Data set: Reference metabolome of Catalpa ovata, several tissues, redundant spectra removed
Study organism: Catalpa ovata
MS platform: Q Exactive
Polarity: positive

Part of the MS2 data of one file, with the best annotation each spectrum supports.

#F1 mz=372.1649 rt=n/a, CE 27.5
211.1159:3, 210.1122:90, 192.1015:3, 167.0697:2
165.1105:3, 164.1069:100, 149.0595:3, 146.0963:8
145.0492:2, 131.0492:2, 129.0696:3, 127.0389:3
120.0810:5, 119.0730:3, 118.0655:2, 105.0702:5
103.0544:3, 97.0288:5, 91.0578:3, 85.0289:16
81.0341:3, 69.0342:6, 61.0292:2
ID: Likely formula C17H25NO8 ([M+H]+, ion C17H26NO8+). Likely class: Carboxylic acids and derivatives.
Peak assignments: 69.0342 C4H5O+; 85.0289 C4H5O2+; 97.0288 C5H5O2+; 105.0702 C8H9+; 120.0810 C8H10N+; 146.0963 C10H12N+; 164.1069 C10H14NO+; 210.1122 C11H16NO3+
Candidates for C17H25NO8 [M+H]+, with the chance of each: 0.21 O=C(O)C(Cc1ccccc1)NCCOC1OC(CO)C(O)C(O)C1O (in silico); 0.79 other

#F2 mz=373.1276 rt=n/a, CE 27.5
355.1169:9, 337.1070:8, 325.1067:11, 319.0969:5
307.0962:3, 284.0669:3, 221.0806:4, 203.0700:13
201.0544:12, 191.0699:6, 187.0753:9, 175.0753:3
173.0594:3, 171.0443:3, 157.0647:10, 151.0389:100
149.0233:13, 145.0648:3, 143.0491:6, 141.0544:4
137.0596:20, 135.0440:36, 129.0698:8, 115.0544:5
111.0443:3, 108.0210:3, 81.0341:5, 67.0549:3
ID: The ion is C20H21O7+. Likely class: Furanoid lignans.
Peak assignments: 81.0341 C5H5O+; 115.0544 C9H7+; 129.0698 C10H9+; 135.0440 C8H7O2+; 137.0596 C8H9O2+; 141.0544 C7H9O3+; 143.0491 C10H7O+; 149.0233 C8H5O3+; 151.0389 C8H7O3+; 157.0647 C11H9O+; 187.0753 C12H11O2+; 191.0699 C11H11O3+; 201.0544 C12H9O3+; 203.0700 C12H11O3+; 319.0969 C20H15O4+; 325.1067 C19H17O5+; 337.1070 C20H17O5+; 355.1169 C20H19O6+

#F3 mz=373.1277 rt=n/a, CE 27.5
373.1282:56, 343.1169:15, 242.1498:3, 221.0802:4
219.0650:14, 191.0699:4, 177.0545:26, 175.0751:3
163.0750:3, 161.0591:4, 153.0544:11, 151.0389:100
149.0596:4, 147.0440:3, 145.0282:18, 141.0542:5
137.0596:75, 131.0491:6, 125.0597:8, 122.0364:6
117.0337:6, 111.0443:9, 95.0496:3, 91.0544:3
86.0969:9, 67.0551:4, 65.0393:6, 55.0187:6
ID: Likely formula C20H20O7 ([M+H]+, ion C20H21O7+).
Peak assignments: 55.0187 C3H3O+; 65.0393 C5H5+; 67.0551 C5H7+; 111.0443 C6H7O2+; 117.0337 C8H5O+; 125.0597 C7H9O2+; 131.0491 C9H7O+; 137.0596 C8H9O2+; 141.0542 C7H9O3+; 145.0282 C9H5O2+; 151.0389 C8H7O3+; 153.0544 C8H9O3+; 177.0545 C10H9O3+; 191.0699 C11H11O3+; 219.0650 C12H11O4+; 221.0802 C12H13O4+; 343.1169 C19H19O6+; 373.1282 C20H21O7+ precursor

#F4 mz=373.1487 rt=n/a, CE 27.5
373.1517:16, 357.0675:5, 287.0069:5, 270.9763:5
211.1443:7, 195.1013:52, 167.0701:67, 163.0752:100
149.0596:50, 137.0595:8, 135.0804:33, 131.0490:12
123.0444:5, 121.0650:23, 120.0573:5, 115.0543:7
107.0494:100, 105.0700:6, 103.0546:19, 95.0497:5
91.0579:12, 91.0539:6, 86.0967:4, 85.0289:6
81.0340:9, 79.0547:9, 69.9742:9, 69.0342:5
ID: Likely formula C17H24O9 ([M+H]+, ion C17H25O9+).
Peak assignments: 69.0342 C4H5O+; 79.0547 C6H7+; 81.0340 C5H5O+; 85.0289 C4H5O2+; 91.0539 C7H7+; 95.0497 C6H7O+; 103.0546 C8H7+; 105.0700 C8H9+; 107.0494 C7H7O+; 115.0543 C9H7+; 121.0650 C8H9O+; 123.0444 C7H7O2+; 131.0490 C9H7O+; 135.0804 C9H11O+; 137.0595 C8H9O2+; 149.0596 C9H9O2+; 163.0752 C10H11O2+; 167.0701 C9H11O3+; 195.1013 C11H15O3+; 373.1517 C17H25O9+ precursor

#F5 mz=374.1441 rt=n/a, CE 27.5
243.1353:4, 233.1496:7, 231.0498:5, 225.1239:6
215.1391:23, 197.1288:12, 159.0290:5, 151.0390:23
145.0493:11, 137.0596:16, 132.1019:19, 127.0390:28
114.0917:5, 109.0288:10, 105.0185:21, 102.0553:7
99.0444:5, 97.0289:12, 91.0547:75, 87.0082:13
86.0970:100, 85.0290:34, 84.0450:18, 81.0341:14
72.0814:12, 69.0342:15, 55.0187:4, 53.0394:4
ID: The ion is C16H24NO9+. Likely class: Organooxygen compounds.
Peak assignments: 69.0342 C4H5O+; 81.0341 C5H5O+; 85.0290 C4H5O2+; 87.0082 C3H3O3+; 91.0547 C7H7+; 97.0289 C5H5O2+; 99.0444 C5H7O2+; 105.0185 C3H5O4+; 109.0288 C6H5O2+; 127.0390 C6H7O3+; 137.0596 C8H9O2+; 145.0493 C6H9O4+; 151.0390 C8H7O3+; 159.0290 C6H7O5+; 231.0498 C9H11O7+

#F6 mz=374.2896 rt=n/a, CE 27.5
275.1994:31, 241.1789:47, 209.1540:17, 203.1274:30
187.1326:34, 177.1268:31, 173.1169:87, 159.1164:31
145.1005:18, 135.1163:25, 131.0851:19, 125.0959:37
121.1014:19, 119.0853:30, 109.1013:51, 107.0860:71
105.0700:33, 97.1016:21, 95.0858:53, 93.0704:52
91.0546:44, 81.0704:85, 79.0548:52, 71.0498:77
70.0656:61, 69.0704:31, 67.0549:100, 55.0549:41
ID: The ion is C20H40NO5+.
Peak assignments: 55.0549 C4H7+; 67.0549 C5H7+; 69.0704 C5H9+; 71.0498 C4H7O+; 79.0548 C6H7+; 81.0704 C6H9+; 91.0546 C7H7+; 93.0704 C7H9+; 95.0858 C7H11+; 97.1016 C7H13+; 105.0700 C8H9+; 107.0860 C8H11+; 109.1013 C8H13+; 119.0853 C9H11+; 121.1014 C9H13+; 125.0959 C8H13O+; 131.0851 C10H11+; 135.1163 C10H15+; 145.1005 C11H13+; 159.1164 C12H15+; 173.1169 C9H17O3+; 177.1268 C12H17O+; 187.1326 C10H19O3+; 203.1274 C10H19O4+

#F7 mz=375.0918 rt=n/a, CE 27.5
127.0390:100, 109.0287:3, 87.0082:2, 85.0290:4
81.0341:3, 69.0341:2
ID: The ion is C15H19O11+.
Peak assignments: 85.0290 C4H5O2+; 127.0390 C6H7O3+

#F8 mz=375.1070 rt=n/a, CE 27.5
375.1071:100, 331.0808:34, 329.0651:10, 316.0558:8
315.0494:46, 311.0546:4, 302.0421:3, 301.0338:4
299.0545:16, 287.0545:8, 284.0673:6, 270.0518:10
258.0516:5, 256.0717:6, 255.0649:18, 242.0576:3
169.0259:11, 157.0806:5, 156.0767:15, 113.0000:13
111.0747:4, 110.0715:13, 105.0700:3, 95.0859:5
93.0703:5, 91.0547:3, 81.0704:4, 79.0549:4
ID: The ion is C19H19O8+.
Peak assignments: 79.0549 C6H7+; 81.0704 C6H9+; 91.0547 C7H7+; 93.0703 C7H9+; 95.0859 C7H11+; 105.0700 C8H9+; 255.0649 C15H11O4+; 258.0516 C14H10O5+•; 270.0518 C15H10O5+•; 284.0673 C16H12O5+•; 287.0545 C15H11O6+; 299.0545 C16H11O6+; 301.0338 C15H9O7+; 311.0546 C17H11O6+; 315.0494 C16H11O7+; 329.0651 C17H13O7+; 331.0808 C17H15O7+; 375.1071 C19H19O8+ precursor
Candidates for C19H18O8 [M+H]+, with the chance of each: 0.10 COCOc1cc(-c2oc3cc(OC)cc(O)c3c(=O)c2OC)ccc1O; 0.90 other
